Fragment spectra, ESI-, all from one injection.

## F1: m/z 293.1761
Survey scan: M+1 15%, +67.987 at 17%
TOP: [221.1544 [C14H21O2- (loss of C3H4O2)]	236.1053 [C13H16O4-•]]
HIGH: [293.1764 [precursor]]
MID: [193.1595 [C13H21O-]	220.1462 [C14H20O2-•]	249.1863 [C16H25O2- (loss of CO2)]]
LOW: [79.8918	88.0062	246.8937	279.1691]
Call: The ion is C17H25O4-. Retention 20.3 min. CE 25.

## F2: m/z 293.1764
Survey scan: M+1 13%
TOP: [236.1054 [C13H16O4-•]]
HIGH: [221.1542 [C14H21O2- (loss of C3H4O2)]	293.1749 [precursor]]
MID: [193.1602 [C13H21O-]	221.8252]
Call: Likely formula C17H26O4 ([M-H]-, ion C17H25O4-). Retention 20.8 min. CE 25.

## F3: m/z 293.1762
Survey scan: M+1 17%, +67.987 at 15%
TOP: [221.1544 [C14H21O2- (loss of C3H4O2)]	236.1052 [C13H16O4-•]]
HIGH: [293.1764 [precursor]]
MID: [193.1591 [C13H21O-]	220.1461 [C14H20O2-•]	249.1858 [C16H25O2- (loss of CO2)]]
LOW: [92.9263	95.8826	102.1272	206.1690	219.8467]
Call: Likely formula C17H26O4 ([M-H]-, ion C17H25O4-). Retention 20.1 min. CE 25.
Possible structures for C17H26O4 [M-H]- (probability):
CC(C)(C)C1=CC(O)(CCC(=O)O)C=C(C(C)(C)C)C1=O: 36%
CCOC(=O)C1=CC(O)(C(C)(C)C)C(=O)C(C(C)(C)C)=C1: 4%
(3,5-ditert-butyl-4-hydroxyphenyl) 3-hydroxypropanoate, CC(C)(C)c1cc(OC(=O)CCO)cc(C(C)(C)C)c1O: 4%
something else: 56%

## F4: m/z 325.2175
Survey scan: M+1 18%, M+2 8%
TOP: [325.2175 [precursor]]
MID: [163.1122 [C11H15O-]]
LOW: [99.0005	121.9427	149.0967 [C10H13O-]]
Call: The ion is C22H29O2-. Retention 20.3 min. CE 25.

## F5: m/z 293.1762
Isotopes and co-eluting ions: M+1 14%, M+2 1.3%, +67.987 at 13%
TOP: [221.1544 [C14H21O2- (loss of C3H4O2)]	236.1052 [C13H16O4-•]]
HIGH: [293.1774 [precursor]]
MID: [193.1592 [C13H21O-]	220.1467 [C14H20O2-•]	236.0815	249.1859 [C16H25O2- (loss of CO2)]]
LOW: [89.9876	132.9211	212.8956]
Call: The ion is C17H25O4-. Retention 19.9 min. CE 25.

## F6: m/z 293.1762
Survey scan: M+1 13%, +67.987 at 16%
TOP: [221.1542 [C14H21O2- (loss of C3H4O2)]	236.1051 [C13H16O4-•]]
MID: [193.1597 [C13H21O-]	220.1461 [C14H20O2-•]	236.1284	249.1854 [C16H25O2- (loss of CO2)]	293.1773 [precursor]]
LOW: [226.0732	236.1622]
Call: The ion is C17H25O4-. Retention 20.4 min. CE 25.

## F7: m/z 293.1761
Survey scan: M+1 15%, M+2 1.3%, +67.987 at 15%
TOP: [221.1544 [C14H21O2- (loss of C3H4O2)]	236.1052 [C13H16O4-•]]
HIGH: [293.1771 [precursor]]
MID: [193.1591 [C13H21O-]	220.1462 [C14H20O2-•]	249.1853 [C16H25O2- (loss of CO2)]]
LOW: [93.9843	114.9496	153.8174	221.1755]
Call: The ion is C17H25O4-. Retention 19.1 min. CE 25.

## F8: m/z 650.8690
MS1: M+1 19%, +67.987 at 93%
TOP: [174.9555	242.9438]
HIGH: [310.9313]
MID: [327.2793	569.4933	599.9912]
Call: No confident match or formula. Retention 20.7 min. CE 25.

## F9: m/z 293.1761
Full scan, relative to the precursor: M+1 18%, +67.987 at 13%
TOP: [221.1542 [C14H21O2- (loss of C3H4O2)]	236.1051 [C13H16O4-•]]
MID: [193.1594 [C13H21O-]	220.1461 [C14H20O2-•]	249.1852 [C16H25O2- (loss of CO2)]	293.1765 [precursor]]
LOW: [98.9871	114.8641	119.9458	155.8660	221.1751	263.0633]
Call: The ion is C17H25O4-. Retention 20.2 min. CE 25.

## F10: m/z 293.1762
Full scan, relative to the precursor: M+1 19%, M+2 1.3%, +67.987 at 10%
TOP: [221.1544 [C14H21O2- (loss of C3H4O2)]	236.1052 [C13H16O4-•]]
HIGH: [293.1769 [precursor]]
MID: [193.1596 [C13H21O-]	220.1467 [C14H20O2-•]	249.1857 [C16H25O2- (loss of CO2)]]
LOW: [221.1329 [C17H17- (loss of H8O4)]]
Call: The ion is C17H25O4-. Retention 19.0 min. CE 25.

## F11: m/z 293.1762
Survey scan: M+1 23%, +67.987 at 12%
TOP: [221.1542 [C14H21O2- (loss of C3H4O2)]	236.1051 [C13H16O4-•]]
HIGH: [293.1762 [precursor]]
MID: [193.1596 [C13H21O-]	220.1464 [C14H20O2-•]]
LOW: [92.9263	249.1863]
Call: The ion is C17H25O4-. Retention 19.4 min. CE 25.

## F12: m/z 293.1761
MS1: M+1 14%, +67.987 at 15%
TOP: [221.1543 [C14H21O2- (loss of C3H4O2)]	236.1051 [C13H16O4-•]]
HIGH: [293.1767 [precursor]]
MID: [193.1595 [C13H21O-]	220.1469 [C14H20O2-•]]
LOW: [81.0647	140.9439	249.1857 [C16H25O2- (loss of CO2)]]
Call: The ion is C17H25O4-. Retention 19.7 min. CE 25.

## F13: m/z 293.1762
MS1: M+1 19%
TOP: [221.1544 [C14H21O2- (loss of C3H4O2)]	236.1050 [C13H16O4-•]]
HIGH: [293.1762 [precursor]]
MID: [193.1592 [C13H21O-]	220.1470 [C14H20O2-•]]
LOW: [92.9254	114.8691	192.1154	249.1854 [C16H25O2- (loss of CO2)]]
Call: The ion is C17H25O4-. Retention 19.8 min. CE 25.

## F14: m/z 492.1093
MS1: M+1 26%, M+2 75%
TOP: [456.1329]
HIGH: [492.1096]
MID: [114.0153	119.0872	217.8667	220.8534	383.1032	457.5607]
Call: Unassigned. Retention 18.8 min. CE 25.

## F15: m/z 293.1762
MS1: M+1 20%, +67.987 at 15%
TOP: [221.1543 [C14H21O2- (loss of C3H4O2)]	236.1053 [C13H16O4-•]]
HIGH: [293.1767 [precursor]]
MID: [193.1592 [C13H21O-]	220.1469 [C14H20O2-•]	249.1859 [C16H25O2- (loss of CO2)]]
LOW: [92.9265	236.0815]
Call: The ion is C17H25O4-. Retention 19.3 min. CE 25.

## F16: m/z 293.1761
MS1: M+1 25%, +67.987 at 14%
TOP: [221.1543 [C14H21O2- (loss of C3H4O2)]	236.1051 [C13H16O4-•]]
MID: [193.1593 [C13H21O-]	220.1467 [C14H20O2-•]	293.1772 [precursor]]
LOW: [98.0372	140.8703	249.1856 [C16H25O2- (loss of CO2)]	266.7065]
Call: The ion is C17H25O4-. Retention 20.0 min. CE 25.

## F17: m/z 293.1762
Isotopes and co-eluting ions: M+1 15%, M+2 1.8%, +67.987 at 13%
TOP: [221.1544 [C14H21O2- (loss of C3H4O2)]	236.1052 [C13H16O4-•]]
HIGH: [293.1769 [precursor]]
MID: [193.1598 [C13H21O-]	220.1461 [C14H20O2-•]]
LOW: [158.9992	176.0121	221.1329 [C17H17- (loss of H8O4)]	236.0813	249.1856	269.1221]
Call: The ion is C17H25O4-. Retention 19.2 min. CE 25.

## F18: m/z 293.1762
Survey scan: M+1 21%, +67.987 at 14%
TOP: [221.1544 [C14H21O2- (loss of C3H4O2)]	236.1052 [C13H16O4-•]]
HIGH: [293.1766 [precursor]]
MID: [193.1590 [C13H21O-]	220.1466 [C14H20O2-•]	249.1856 [C16H25O2- (loss of CO2)]]
LOW: [249.1488	270.3116]
Call: The ion is C17H25O4-. Retention 18.9 min. CE 25.

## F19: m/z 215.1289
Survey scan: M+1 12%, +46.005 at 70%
TOP: [215.1284 [precursor]]
HIGH: [197.1182 [C11H17O3- (loss of H2O)]]
MID: [86.1078	119.0133	125.8723	153.1277 [C10H17O- (loss of CH2O3)]]
Call: Likely formula C11H20O4 ([M-H]-, ion C11H19O4-). Retention 21.0 min. CE 25.
Possible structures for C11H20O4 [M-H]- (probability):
Undecanedioic acid, O=C(O)CCCCCCCCCC(=O)O: 44%
something else: 56%

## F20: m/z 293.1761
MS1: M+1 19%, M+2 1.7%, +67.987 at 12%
TOP: [221.1544 [C14H21O2- (loss of C3H4O2)]	236.1051 [C13H16O4-•]]
MID: [193.1593 [C13H21O-]	220.1465 [C14H20O2-•]	249.1852 [C16H25O2- (loss of CO2)]	293.1767 [precursor]]
LOW: [92.9259	106.0256	127.9748	153.0126]
Call: The ion is C17H25O4-. Retention 19.5 min. CE 25.

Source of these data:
Species: Homo sapiens
MS platform: Thermo Q Exactive Orbitrap
Run details: a blank or control run
This injection: material: renal cancer cells; genotype: control shRNA (shNC); medium: DMEM with 10% fetal bovine serum; strain: RCC4; method: negative ion mode; extract: methanol-chloroform lipid extraction
Title: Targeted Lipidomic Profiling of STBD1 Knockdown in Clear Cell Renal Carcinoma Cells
